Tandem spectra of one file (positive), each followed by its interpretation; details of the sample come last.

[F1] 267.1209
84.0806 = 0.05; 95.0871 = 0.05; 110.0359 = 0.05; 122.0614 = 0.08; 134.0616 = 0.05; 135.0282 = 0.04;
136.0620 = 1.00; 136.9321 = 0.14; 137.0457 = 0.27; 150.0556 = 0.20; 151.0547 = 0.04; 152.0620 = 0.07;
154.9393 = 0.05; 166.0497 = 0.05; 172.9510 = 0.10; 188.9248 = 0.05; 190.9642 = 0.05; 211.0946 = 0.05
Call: Likely formula C10H14N6O3 ([M+H]+, ion C10H15N6O3+). (p = 0.92). RT = 21 s.
Chance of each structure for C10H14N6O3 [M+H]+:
- 2'-Amino-2'-deoxyadenosine, Nc1ncnc2c1ncn2C1OC(CO)C(O)C1N: 19%
- 2-(aminomethyl)-5-(6-aminopurin-9-yl)oxolane-3,4-diol, NCC1OC(n2cnc3c(N)ncnc32)C(O)C1O: 11%
- 3'-Amino-3'-deoxyadenosine, Nc1ncnc2c1ncn2C1OC(CO)C(N)C1O: 9%
- not listed: 61%
Peaks:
- m/z 84.0806 C5H10N+
- m/z 110.0359 C4H4N3O+
- m/z 122.0614 C7H8NO+
- m/z 136.0620 C5H6N5+
- m/z 211.0946 C7H11N6O2+ loss of C3H4O

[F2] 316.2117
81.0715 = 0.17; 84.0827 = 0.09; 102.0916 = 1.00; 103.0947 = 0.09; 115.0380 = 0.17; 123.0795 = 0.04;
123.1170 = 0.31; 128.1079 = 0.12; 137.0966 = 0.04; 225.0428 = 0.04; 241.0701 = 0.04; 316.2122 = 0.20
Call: Likely formula C16H29NO5 ([M+H]+, ion C16H30NO5+). Class: Fatty Acyls. (p = 0.90). RT = 151 s.
Chance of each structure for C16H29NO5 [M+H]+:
- COC(=O)CCC(=O)OCCN1C(C)(C)CC(O)CC1(C)C: 11%
- CC1(C)CC(OC(=O)CCCC(=O)O)CC(C)(C)N1CCO (in silico): 3%
- COC(=O)CCC(=O)OC1CC(C)(C)N(CCO)C(C)(C)C1 (in silico): 3%
- not listed: 83%
Peaks:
- m/z 102.0916 C5H12NO+
- m/z 115.0380 C5H7O3+
- m/z 123.1170 C9H15+
- m/z 128.1079 C7H14NO+
- m/z 316.2122 C16H30NO5+ (precursor)

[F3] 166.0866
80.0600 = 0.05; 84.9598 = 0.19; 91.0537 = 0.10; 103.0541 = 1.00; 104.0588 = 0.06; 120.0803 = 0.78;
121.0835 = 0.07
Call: C9H11NO2, seen as [M+H]+; assigned to Phenylalanine, NC(Cc1ccccc1)C(=O)O. Class: Carboxylic acids and derivatives. (p = 0.91). RT = 30 s.
Chance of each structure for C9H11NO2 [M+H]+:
- Phenylalanine, NC(Cc1ccccc1)C(=O)O: 91%
- not listed: 9%
Peaks:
- m/z 91.0537 C7H7+ benzyl/tropylium
- m/z 103.0541 C8H7+ loss of CH5NO2
- m/z 120.0803 C8H10N+ phenylalanine immonium

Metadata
Sample origin: Ceratotherium simum simum
Instrument: maXis
Preparation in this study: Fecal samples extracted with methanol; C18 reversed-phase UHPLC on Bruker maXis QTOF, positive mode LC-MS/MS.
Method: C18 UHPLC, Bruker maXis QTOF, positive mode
Extract: methanol
Material: feces
Data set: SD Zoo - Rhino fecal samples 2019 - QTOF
